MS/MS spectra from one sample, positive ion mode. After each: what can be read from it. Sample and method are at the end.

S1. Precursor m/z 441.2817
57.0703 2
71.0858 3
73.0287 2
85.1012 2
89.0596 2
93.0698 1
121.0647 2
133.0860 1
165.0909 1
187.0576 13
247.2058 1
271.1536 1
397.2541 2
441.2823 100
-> Assigned ions: 187.0576 C6H12NaO5+, 121.0647 C8H9O+, 73.0287 C3H5O2+, 71.0858 C5H11+. C22H42NaO7+; most likely C22H42O7 as [M+Na]+. No structure assigned. Retention 7.3 min.

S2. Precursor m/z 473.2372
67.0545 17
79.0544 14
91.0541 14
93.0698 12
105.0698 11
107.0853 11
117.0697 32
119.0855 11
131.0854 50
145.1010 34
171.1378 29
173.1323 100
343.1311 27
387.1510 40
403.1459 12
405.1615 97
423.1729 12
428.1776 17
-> Assigned ions: 173.1323 C13H17+, 145.1010 C11H13+, 131.0854 C10H11+, 117.0697 C9H9+. Ion formula C23H37O10+; adduct and structure open. Retention 5.3 min.

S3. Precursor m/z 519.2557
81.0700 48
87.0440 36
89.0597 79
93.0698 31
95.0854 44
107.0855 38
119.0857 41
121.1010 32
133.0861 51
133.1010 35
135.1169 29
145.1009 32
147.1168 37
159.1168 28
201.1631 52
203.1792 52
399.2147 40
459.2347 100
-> Assigned ions: 203.1792 C15H23+, 201.1631 C15H21+, 119.0857 C9H11+, 95.0854 C7H11+, 89.0597 C4H9O2+, 81.0700 C6H9+. C26H40NaO9+; most likely C26H40O9 as [M+Na]+. No structure assigned. Retention 5.8 min.

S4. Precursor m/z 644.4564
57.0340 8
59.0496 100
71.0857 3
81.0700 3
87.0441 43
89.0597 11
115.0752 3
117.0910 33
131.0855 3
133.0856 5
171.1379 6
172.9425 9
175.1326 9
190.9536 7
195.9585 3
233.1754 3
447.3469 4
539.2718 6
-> Assigned ions: 117.0910 C6H13O2+, 87.0441 C4H7O2+, 59.0496 C3H7O+. C31H66NO12+; most likely C31H62O12 as [M+NH4]+. No structure assigned. Retention 5.8 min.

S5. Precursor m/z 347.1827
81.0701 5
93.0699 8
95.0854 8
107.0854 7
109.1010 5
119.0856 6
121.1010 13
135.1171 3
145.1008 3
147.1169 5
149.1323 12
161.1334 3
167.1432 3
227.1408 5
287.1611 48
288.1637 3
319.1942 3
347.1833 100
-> Main product ions: 287.1611 C16H24NaO3+, 121.1010 C9H13+. C18H28NaO5+; most likely C18H28O5 as [M+Na]+. No structure assigned. Retention 5.5 min.

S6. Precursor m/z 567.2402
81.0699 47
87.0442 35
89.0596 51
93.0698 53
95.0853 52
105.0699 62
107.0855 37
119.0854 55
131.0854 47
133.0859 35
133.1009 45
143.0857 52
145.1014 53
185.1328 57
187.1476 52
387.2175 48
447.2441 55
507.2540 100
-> C26H40NaO12+; most likely C26H40O12 as [M+Na]+. No structure assigned. This ion alone may not settle the call. Retention 5.5 min.

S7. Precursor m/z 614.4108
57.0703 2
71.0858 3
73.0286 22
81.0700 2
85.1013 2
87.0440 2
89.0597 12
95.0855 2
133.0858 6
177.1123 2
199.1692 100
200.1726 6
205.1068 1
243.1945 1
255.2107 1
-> Main product ions: 199.1692 C12H23O2+, 73.0286 C3H5O2+. C29H60NO12+; most likely C29H56O12 as [M+NH4]+. No structure assigned. Retention 6.3 min.
Candidates for C29H56O12 [M+NH4]+, with the chance of each: 21% CCCCCCCCCC(=O)OCCOCCOCCOCCOCCOCCOCCOCCOCCC(=O)O | 19% CCCCCCCCCC(=O)OCCOCCOCCOCCOCCOCCOCCOCCOCC(=O)OC | 60% none of these

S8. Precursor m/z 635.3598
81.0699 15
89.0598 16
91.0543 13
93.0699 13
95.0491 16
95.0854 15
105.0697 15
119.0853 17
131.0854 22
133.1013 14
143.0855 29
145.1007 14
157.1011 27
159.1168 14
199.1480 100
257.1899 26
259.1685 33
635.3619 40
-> C29H56NaO13+; most likely C29H56O13 as [M+Na]+. No structure assigned. Class: Carboxylic acids and derivatives. This ion alone may not settle the call. Retention 5.7 min.

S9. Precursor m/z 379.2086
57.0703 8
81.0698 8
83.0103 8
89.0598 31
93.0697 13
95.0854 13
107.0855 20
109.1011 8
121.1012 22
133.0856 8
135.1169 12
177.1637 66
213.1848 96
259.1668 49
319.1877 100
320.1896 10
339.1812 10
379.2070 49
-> C19H32NaO6+; most likely C19H32O6 as [M+Na]+. No structure assigned. Retention 6.2 min.

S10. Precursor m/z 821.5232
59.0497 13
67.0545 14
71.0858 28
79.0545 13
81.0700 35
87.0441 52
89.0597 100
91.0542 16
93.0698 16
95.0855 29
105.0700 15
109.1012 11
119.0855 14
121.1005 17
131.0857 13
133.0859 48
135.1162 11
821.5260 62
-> C40H78NaO15+; most likely C40H78O15 as [M+Na]+. No structure assigned. This ion alone may not settle the call. Retention 7.8 min.

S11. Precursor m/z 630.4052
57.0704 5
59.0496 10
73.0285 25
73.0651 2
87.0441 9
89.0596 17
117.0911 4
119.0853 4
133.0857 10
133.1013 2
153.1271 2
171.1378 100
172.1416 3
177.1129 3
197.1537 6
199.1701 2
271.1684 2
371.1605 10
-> Peaks explained: 171.1378 C10H19O2+, 73.0285 C3H5O2+. C29H60NO13+; most likely C29H56O13 as [M+NH4]+. No structure assigned. Retention 5.7 min.
Candidates for C29H56O13 [M+NH4]+, with the chance of each: 42% CCCCCCCC(=O)OCCOCCOCCOCCOCCOCCOCCOCCOCCOCCC(=O)O | 14% CCCCCCCC(=O)OCCOCCOCCOCCOCCOCCOCCOCCOCCOCC(=O)OC | 8% CCCCC(CC)C(=O)OCCOCCOCCOCCOCCOCCOCCOCCOCCOCCC(=O)O | 36% none of these

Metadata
Organism or sample type: Homo sapiens
Instrument: Q Exactive
Study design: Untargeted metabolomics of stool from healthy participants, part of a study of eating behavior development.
Method: C18 RP-UHPLC, Q Exactive, positive mode
Extract: ethanol-water (9:1)
Clinical group: healthy
Material: stool
Study: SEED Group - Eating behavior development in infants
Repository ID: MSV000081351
